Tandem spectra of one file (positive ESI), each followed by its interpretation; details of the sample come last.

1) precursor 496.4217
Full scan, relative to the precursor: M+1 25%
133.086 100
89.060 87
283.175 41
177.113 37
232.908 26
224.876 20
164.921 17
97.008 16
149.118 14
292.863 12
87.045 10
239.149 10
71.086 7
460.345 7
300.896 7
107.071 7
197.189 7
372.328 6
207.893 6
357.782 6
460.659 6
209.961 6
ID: Ion C26H58NO7+, likely [M+NH4]+ of C26H54O7; structure open. Confidence 0.91. tR 232 s. CE 27.5.
Peak formulas, by exact mass: 71.086 C5H11+; 87.045 C4H7O2+; 107.071 C4H11O3+; 149.118 C7H17O3+; 239.149 C10H23O6+; 283.175 C12H27O7+
Chance of each structure for C26H54O7 [M+NH4]+: 0.30 3,6,9,12,15,18-Hexaoxadotriacontan-1-ol, CCCCCCCCCCCCCCOCCOCCOCCOCCOCCOCCO; 0.05 CCCCCCCCCCCCC(C)OCCOCCOCCOCCOCCOCCO (in silico); 0.65 not listed

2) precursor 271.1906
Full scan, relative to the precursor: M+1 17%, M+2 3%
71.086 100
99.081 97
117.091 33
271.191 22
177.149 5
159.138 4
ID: Composition C15H27O4+; not identified further. Confidence 0.97. tR 248 s. CE 27.5.
Peak formulas, by exact mass: 71.086 C5H11+; 99.081 C6H11O+ (C9H16O3 lost); 117.091 C6H13O2+ (C9H14O2 lost); 177.149 C9H21O3+ (C6H6O lost); 271.191 C15H27O4+ precursor
Chance of each structure: 0.12 2,3-dihexanoyl-glycerol, CCCCCC(=O)OCC(CO)OC(=O)CCCCC as [M+H-H2O]+; 0.09 3-hexanoyloxyprop-2-enyl hexanoate, CCCCCC(=O)OC=CCOC(=O)CCCCC as [M+H]+; 0.79 not listed

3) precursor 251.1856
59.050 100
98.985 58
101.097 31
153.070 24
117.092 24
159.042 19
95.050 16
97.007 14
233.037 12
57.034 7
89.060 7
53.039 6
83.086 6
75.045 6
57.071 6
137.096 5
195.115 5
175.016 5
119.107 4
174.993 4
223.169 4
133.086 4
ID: Ion C12H27O5+, likely [M+H]+ of C12H26O5; structure open. Likely class: Organooxygen compounds. Confidence 0.97. tR 225 s. CE 27.5.
Peak formulas, by exact mass: 53.039 C4H5+ (C8H22O5 lost); 57.034 C3H5O+ (C9H22O4 lost); 57.071 C4H9+ (C8H18O5 lost); 59.050 C3H7O+ (C9H20O4 lost); 75.045 C3H7O2+ (C9H20O3 lost); 83.086 C6H11+ (C6H16O5 lost); 89.060 C4H9O2+ (C8H18O3 lost); 95.050 C6H7O+ (C6H20O4 lost); 101.097 C6H13O+ (C6H14O4 lost); 117.092 C6H13O2+ (C6H14O3 lost); 119.107 C6H15O2+ (C6H12O3 lost); 137.096 C9H13O+ (C3H14O4 lost)
Chance of each structure for C12H26O5 [M+H]+: 0.31 Tetrapropylene glycol, CC(O)COC(C)COC(C)COC(C)CO; 0.06 1-[2-[2-(2-hydroxypropoxy)propoxy]propoxy]propan-2-ol, CC(O)COCC(C)OCC(C)OCC(C)O; 0.05 3-[3-[3-(3-hydroxypropoxy)propoxy]propoxy]propan-1-ol, OCCCOCCCOCCCOCCCO; 0.03 CC(O)COC(C)COCC(C)OCC(C)O; 0.55 not listed

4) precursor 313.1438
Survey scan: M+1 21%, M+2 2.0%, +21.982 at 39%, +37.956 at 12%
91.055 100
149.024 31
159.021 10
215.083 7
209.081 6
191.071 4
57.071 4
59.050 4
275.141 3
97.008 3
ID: Composition C19H21O4+; not identified further. Likely class: Benzene and substituted derivatives. May be an in-source fragment. Confidence 1.00. tR 251 s. CE 27.5.
Peak formulas, by exact mass: 91.055 C7H7+; 149.024 C8H5O3+ (C11H16O lost); 191.071 C11H11O3+ (C8H10O lost); 209.081 C11H13O4+ (C8H8 lost)

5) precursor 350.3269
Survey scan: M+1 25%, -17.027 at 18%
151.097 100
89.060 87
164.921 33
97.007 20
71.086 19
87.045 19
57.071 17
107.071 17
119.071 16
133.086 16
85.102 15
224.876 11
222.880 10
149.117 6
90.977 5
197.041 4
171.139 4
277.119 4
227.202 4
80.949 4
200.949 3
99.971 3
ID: Ion C19H44NO4+, likely [M+NH4]+ of C19H40O4; structure open. Likely class: Organooxygen compounds. Confidence 0.92. tR 248 s. CE 27.5.
Peak formulas, by exact mass: 57.071 C4H9+; 71.086 C5H11+; 85.102 C6H13+; 87.045 C4H7O2+; 107.071 C4H11O3+; 119.071 C5H11O3+; 149.117 C7H17O3+; 151.097 C6H15O4+ (C13H29N lost)
Chance of each structure for C19H40O4 [M+NH4]+: 0.49 2-[2-(2-tridecoxyethoxy)ethoxy]ethanol, CCCCCCCCCCCCCOCCOCCOCCO; 0.05 2-[2-(2-tridecan-2-yloxyethoxy)ethoxy]ethanol, CCCCCCCCCCCC(C)OCCOCCOCCO; 0.46 not listed

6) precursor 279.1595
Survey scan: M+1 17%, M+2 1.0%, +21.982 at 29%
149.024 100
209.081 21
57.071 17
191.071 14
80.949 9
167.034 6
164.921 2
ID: Ion C16H23O4+, likely [M+H]+ of C16H22O4; structure open. Likely class: Benzene and substituted derivatives. Confidence 0.95. tR 226 s. CE 27.5.
Peak formulas, by exact mass: 57.071 C4H9+; 149.024 C8H5O3+ (C8H18O lost); 167.034 C8H7O4+ (C8H16 lost); 191.071 C11H11O3+ (C5H12O lost); 209.081 C11H13O4+ (C5H10 lost)
Chance of each structure for C16H22O4 [M+H]+: 0.06 2-O-pentan-2-yl 1-O-propyl benzene-1,2-dicarboxylate, CCCOC(=O)c1ccccc1C(=O)OC(C)CCC; 0.04 Dibutyl phthalate, CCCCOC(=O)c1ccccc1C(=O)OCCCC; 0.03 Diisobutyl phthalate, CC(C)COC(=O)c1ccccc1C(=O)OCC(C)C; 0.87 not listed

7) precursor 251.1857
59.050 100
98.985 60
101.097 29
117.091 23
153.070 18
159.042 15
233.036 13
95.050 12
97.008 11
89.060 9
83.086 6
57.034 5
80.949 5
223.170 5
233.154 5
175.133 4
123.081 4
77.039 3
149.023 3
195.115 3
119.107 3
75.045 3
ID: Ion C12H27O5+, likely [M+H]+ of C12H26O5; structure open. Likely class: Organooxygen compounds. Confidence 0.97. tR 236 s. CE 27.5.
Peak formulas, by exact mass: 57.034 C3H5O+ (C9H22O4 lost); 59.050 C3H7O+ (C9H20O4 lost); 83.086 C6H11+ (C6H16O5 lost); 89.060 C4H9O2+ (C8H18O3 lost); 95.050 C6H7O+ (C6H20O4 lost); 101.097 C6H13O+ (C6H14O4 lost); 117.091 C6H13O2+ (C6H14O3 lost); 175.133 C9H19O3+ (C3H8O2 lost)
Chance of each structure for C12H26O5 [M+H]+: 0.31 Tetrapropylene glycol, CC(O)COC(C)COC(C)COC(C)CO; 0.06 1-[2-[2-(2-hydroxypropoxy)propoxy]propoxy]propan-2-ol, CC(O)COCC(C)OCC(C)OCC(C)O; 0.05 3-[3-[3-(3-hydroxypropoxy)propoxy]propoxy]propan-1-ol, OCCCOCCCOCCCOCCCO; 0.03 CC(O)COC(C)COCC(C)OCC(C)O; 0.55 not listed

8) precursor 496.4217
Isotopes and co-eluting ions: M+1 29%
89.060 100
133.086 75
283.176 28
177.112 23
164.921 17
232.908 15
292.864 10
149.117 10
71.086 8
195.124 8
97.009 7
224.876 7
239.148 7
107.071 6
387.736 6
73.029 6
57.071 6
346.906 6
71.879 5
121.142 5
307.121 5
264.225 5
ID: Ion C26H58NO7+, likely [M+NH4]+ of C26H54O7; structure open. Confidence 0.92. tR 222 s. CE 27.5.
Peak formulas, by exact mass: 57.071 C4H9+; 71.086 C5H11+; 73.029 C3H5O2+; 107.071 C4H11O3+; 149.117 C7H17O3+; 195.124 C8H19O5+; 283.176 C12H27O7+
Chance of each structure for C26H54O7 [M+NH4]+: 0.30 3,6,9,12,15,18-Hexaoxadotriacontan-1-ol, CCCCCCCCCCCCCCOCCOCCOCCOCCOCCOCCO; 0.05 CCCCCCCCCCCCC(C)OCCOCCOCCOCCOCCOCCO (in silico); 0.65 not listed

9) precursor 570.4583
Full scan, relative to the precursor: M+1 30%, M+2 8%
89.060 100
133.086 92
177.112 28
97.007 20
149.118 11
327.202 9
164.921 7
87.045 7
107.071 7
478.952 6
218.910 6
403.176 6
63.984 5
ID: Ion C29H64NO9+, likely [M+NH4]+ of C29H60O9; structure open. Confidence 0.92. tR 225 s. CE 27.5.
Peak formulas, by exact mass: 87.045 C4H7O2+; 89.060 C4H9O2+; 107.071 C4H11O3+; 133.086 C6H13O3+; 149.118 C7H17O3+; 177.112 C8H17O4+; 327.202 C14H31O8+
Chance of each structure for C29H60O9 [M+NH4]+: 0.26 CCCCCCCCCCCC(C)OCCOCCOCCOCCOCCOCCOCCOCCO; 0.14 CCCCCCCCCCCCCOCCOCCOCCOCCOCCOCCOCCOCCO; 0.04 CCCCCCCCCCC(CC)OCCOCCOCCOCCOCCOCCOCCOCCO (in silico); 0.03 CCCCCCC(CCCCCC)OCCOCCOCCOCCOCCOCCOCCOCCO (in silico); 0.53 not listed

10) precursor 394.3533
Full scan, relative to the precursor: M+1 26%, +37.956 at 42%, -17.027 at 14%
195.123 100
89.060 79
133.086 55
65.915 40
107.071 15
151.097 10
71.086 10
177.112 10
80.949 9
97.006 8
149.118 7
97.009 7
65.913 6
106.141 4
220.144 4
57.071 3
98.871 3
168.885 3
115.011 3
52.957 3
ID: Ion C21H48NO5+, likely [M+NH4]+ of C21H44O5; structure open. Likely class: Organooxygen compounds. Confidence 0.95. tR 246 s. CE 27.5.
Peak formulas, by exact mass: 71.086 C5H11+; 107.071 C4H11O3+; 149.118 C7H17O3+; 151.097 C6H15O4+; 195.123 C8H19O5+ (C13H29N lost)
Chance of each structure for C21H44O5 [M+NH4]+: 0.13 2-[2-[2-(2-tridecoxyethoxy)ethoxy]ethoxy]ethanol, CCCCCCCCCCCCCOCCOCCOCCOCCO; 0.06 2-[2-[2-(2-tridecan-7-yloxyethoxy)ethoxy]ethoxy]ethanol, CCCCCCC(CCCCCC)OCCOCCOCCOCCO; 0.04 CCCCCCCCCCCC(C)OCCOCCOCCOCCO (in silico); 0.77 not listed

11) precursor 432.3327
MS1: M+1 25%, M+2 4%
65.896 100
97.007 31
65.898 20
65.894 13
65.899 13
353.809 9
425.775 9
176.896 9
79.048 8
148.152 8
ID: Unassigned. tR 245 s. CE 27.5.

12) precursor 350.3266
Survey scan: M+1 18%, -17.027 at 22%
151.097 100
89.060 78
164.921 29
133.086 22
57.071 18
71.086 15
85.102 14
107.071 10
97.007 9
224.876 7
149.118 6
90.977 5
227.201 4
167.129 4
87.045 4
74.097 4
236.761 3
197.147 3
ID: Ion C19H44NO4+, likely [M+NH4]+ of C19H40O4; structure open. Likely class: Organooxygen compounds. Confidence 0.93. tR 238 s. CE 27.5.
Peak formulas, by exact mass: 57.071 C4H9+; 71.086 C5H11+; 85.102 C6H13+; 107.071 C4H11O3+; 149.118 C7H17O3+; 151.097 C6H15O4+ (C13H29N lost)
Chance of each structure for C19H40O4 [M+NH4]+: 0.49 2-[2-(2-tridecoxyethoxy)ethoxy]ethanol, CCCCCCCCCCCCCOCCOCCOCCO; 0.05 2-[2-(2-tridecan-2-yloxyethoxy)ethoxy]ethanol, CCCCCCCCCCCC(C)OCCOCCOCCO; 0.46 not listed

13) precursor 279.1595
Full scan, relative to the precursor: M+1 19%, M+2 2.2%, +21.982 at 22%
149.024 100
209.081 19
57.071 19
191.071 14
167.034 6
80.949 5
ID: Ion C16H23O4+, likely [M+H]+ of C16H22O4; structure open. Likely class: Benzene and substituted derivatives. Confidence 0.95. tR 237 s. CE 27.5.
Peak formulas, by exact mass: 57.071 C4H9+; 149.024 C8H5O3+ (C8H18O lost); 167.034 C8H7O4+ (C8H16 lost); 191.071 C11H11O3+ (C5H12O lost); 209.081 C11H13O4+ (C5H10 lost)
Chance of each structure for C16H22O4 [M+H]+: 0.06 2-O-pentan-2-yl 1-O-propyl benzene-1,2-dicarboxylate, CCCOC(=O)c1ccccc1C(=O)OC(C)CCC; 0.04 Dibutyl phthalate, CCCCOC(=O)c1ccccc1C(=O)OCCCC; 0.03 Diisobutyl phthalate, CC(C)COC(=O)c1ccccc1C(=O)OCC(C)C; 0.87 not listed

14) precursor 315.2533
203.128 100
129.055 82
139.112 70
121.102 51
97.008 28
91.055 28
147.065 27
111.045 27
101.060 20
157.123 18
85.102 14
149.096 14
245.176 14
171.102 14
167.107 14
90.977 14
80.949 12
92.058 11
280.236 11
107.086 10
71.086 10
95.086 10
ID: Ion C18H35O4+, likely [M+H]+ of C18H34O4; structure open. Likely class: Fatty Acyls. Confidence 0.94. tR 230 s. CE 27.5.
Peak formulas, by exact mass: 71.086 C5H11+; 85.102 C6H13+; 91.055 C7H7+; 95.086 C7H11+; 101.060 C5H9O2+; 107.086 C8H11+; 111.045 C6H7O2+; 121.102 C9H13+ (C9H22O4 lost); 129.055 C6H9O3+ (C12H26O lost); 139.112 C9H15O+ (C9H20O3 lost); 147.065 C6H11O4+ (C12H24 lost); 149.096 C10H13O+ (C8H22O3 lost); 157.123 C9H17O2+ (C9H18O2 lost); 167.107 C10H15O2+ (C8H20O2 lost); 171.102 C9H15O3+ (C9H20O lost); 203.128 C10H19O4+ (C8H16 lost); 245.176 C13H25O4+ (C5H10 lost)
Chance of each structure for C18H34O4 [M+H]+: 0.09 Dibutyl sebacate, CCCCOC(=O)CCCCCCCCC(=O)OCCCC; 0.03 bis(2-methylpropyl) decanedioate, CC(C)COC(=O)CCCCCCCCC(=O)OCC(C)C; 0.88 not listed

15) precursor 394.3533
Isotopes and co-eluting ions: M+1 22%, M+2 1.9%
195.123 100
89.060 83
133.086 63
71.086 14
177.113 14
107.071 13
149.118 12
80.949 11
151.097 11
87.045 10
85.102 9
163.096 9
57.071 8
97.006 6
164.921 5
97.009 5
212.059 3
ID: Ion C21H48NO5+, likely [M+NH4]+ of C21H44O5; structure open. Likely class: Organooxygen compounds. Confidence 0.95. tR 234 s. CE 27.5.
Peak formulas, by exact mass: 57.071 C4H9+; 71.086 C5H11+; 85.102 C6H13+; 87.045 C4H7O2+; 107.071 C4H11O3+; 149.118 C7H17O3+; 151.097 C6H15O4+; 163.096 C7H15O4+; 195.123 C8H19O5+ (C13H29N lost)
Chance of each structure for C21H44O5 [M+NH4]+: 0.30 2-[2-[2-(2-tridecoxyethoxy)ethoxy]ethoxy]ethanol, CCCCCCCCCCCCCOCCOCCOCCOCCO; 0.05 2-[2-[2-[2-(11-methyldodecoxy)ethoxy]ethoxy]ethoxy]ethanol, CC(C)CCCCCCCCCCOCCOCCOCCOCCO; 0.65 not listed

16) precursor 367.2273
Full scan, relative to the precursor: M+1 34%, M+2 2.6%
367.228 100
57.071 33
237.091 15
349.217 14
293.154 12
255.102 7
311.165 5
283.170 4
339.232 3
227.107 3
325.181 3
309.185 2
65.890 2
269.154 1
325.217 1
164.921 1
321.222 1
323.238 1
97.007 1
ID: Composition C24H31O3+; not identified further. Confidence 0.99. tR 242 s. CE 27.5.
Peak formulas, by exact mass: 57.071 C4H9+; 227.107 C15H15O2+ (C9H16O lost); 237.091 C16H13O2+ (C8H18O lost); 255.102 C16H15O3+ (C8H16 lost); 283.170 C19H23O2+ (C5H8O lost); 293.154 C20H21O2+ (C4H10O lost); 309.185 C21H25O2+ (C3H6O lost); 311.165 C20H23O3+ (C4H8 lost); 325.181 C21H25O3+ (C3H6 lost); 339.232 C23H31O2+ (CO lost); 349.217 C24H29O2+ (H2O lost); 367.228 C24H31O3+ precursor

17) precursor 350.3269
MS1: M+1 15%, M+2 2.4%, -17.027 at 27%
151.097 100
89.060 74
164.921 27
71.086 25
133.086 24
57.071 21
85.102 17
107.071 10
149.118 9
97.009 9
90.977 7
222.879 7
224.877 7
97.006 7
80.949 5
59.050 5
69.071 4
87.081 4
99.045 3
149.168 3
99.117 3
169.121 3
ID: Ion C19H44NO4+, likely [M+NH4]+ of C19H40O4; structure open. Likely class: Organooxygen compounds. Confidence 0.93. tR 226 s. CE 27.5.
Peak formulas, by exact mass: 57.071 C4H9+; 59.050 C3H7O+; 69.071 C5H9+; 71.086 C5H11+; 85.102 C6H13+; 87.081 C5H11O+; 107.071 C4H11O3+; 149.118 C7H17O3+; 151.097 C6H15O4+ (C13H29N lost)
Chance of each structure for C19H40O4 [M+NH4]+: 0.49 2-[2-(2-tridecoxyethoxy)ethoxy]ethanol, CCCCCCCCCCCCCOCCOCCOCCO; 0.05 2-[2-(2-tridecan-2-yloxyethoxy)ethoxy]ethanol, CCCCCCCCCCCC(C)OCCOCCOCCO; 0.46 not listed

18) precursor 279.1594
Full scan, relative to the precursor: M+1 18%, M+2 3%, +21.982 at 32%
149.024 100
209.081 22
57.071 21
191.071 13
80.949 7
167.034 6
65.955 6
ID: Ion C16H23O4+, likely [M+H]+ of C16H22O4; structure open. Likely class: Benzene and substituted derivatives. Confidence 0.95. tR 245 s. CE 27.5.
Peak formulas, by exact mass: 57.071 C4H9+; 149.024 C8H5O3+ (C8H18O lost); 167.034 C8H7O4+ (C8H16 lost); 191.071 C11H11O3+ (C5H12O lost); 209.081 C11H13O4+ (C5H10 lost)
Chance of each structure for C16H22O4 [M+H]+: 0.06 2-O-pentan-2-yl 1-O-propyl benzene-1,2-dicarboxylate, CCCOC(=O)c1ccccc1C(=O)OC(C)CCC; 0.04 Dibutyl phthalate, CCCCOC(=O)c1ccccc1C(=O)OCCCC; 0.03 Diisobutyl phthalate, CC(C)COC(=O)c1ccccc1C(=O)OCC(C)C; 0.87 not listed

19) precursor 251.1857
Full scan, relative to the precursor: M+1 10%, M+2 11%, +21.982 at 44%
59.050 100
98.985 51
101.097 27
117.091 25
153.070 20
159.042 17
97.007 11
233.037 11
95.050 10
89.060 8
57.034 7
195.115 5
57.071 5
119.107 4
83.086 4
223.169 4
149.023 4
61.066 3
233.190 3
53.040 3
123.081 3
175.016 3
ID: Ion C12H27O5+, likely [M+H]+ of C12H26O5; structure open. Likely class: Organooxygen compounds. Confidence 0.97. tR 247 s. CE 27.5.
Peak formulas, by exact mass: 57.034 C3H5O+ (C9H22O4 lost); 57.071 C4H9+ (C8H18O5 lost); 59.050 C3H7O+ (C9H20O4 lost); 89.060 C4H9O2+ (C8H18O3 lost); 95.050 C6H7O+ (C6H20O4 lost); 101.097 C6H13O+ (C6H14O4 lost); 117.091 C6H13O2+ (C6H14O3 lost); 119.107 C6H15O2+ (C6H12O3 lost)
Chance of each structure for C12H26O5 [M+H]+: 0.31 Tetrapropylene glycol, CC(O)COC(C)COC(C)COC(C)CO; 0.06 1-[2-[2-(2-hydroxypropoxy)propoxy]propoxy]propan-2-ol, CC(O)COCC(C)OCC(C)OCC(C)O; 0.05 3-[3-[3-(3-hydroxypropoxy)propoxy]propoxy]propan-1-ol, OCCCOCCCOCCCOCCCO; 0.03 CC(O)COC(C)COCC(C)OCC(C)O; 0.55 not listed

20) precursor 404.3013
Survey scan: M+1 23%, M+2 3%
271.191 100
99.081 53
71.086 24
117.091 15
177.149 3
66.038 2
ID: Composition C21H42NO6+; not identified further. Confidence 1.00. tR 234 s. CE 27.5.
Peak formulas, by exact mass: 71.086 C5H11+; 99.081 C6H11O+; 117.091 C6H13O2+; 271.191 C15H27O4+ (C6H15NO2 lost)

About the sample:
Sample origin: Homo sapiens
Mass spectrometer: Thermo Q Exactive Orbitrap
Time: day 0
Treatment: adipogenic differentiation cocktail
Material: Adipocyte spheroids
Strain: TERT-hWA
Extract: hexane phase
Method: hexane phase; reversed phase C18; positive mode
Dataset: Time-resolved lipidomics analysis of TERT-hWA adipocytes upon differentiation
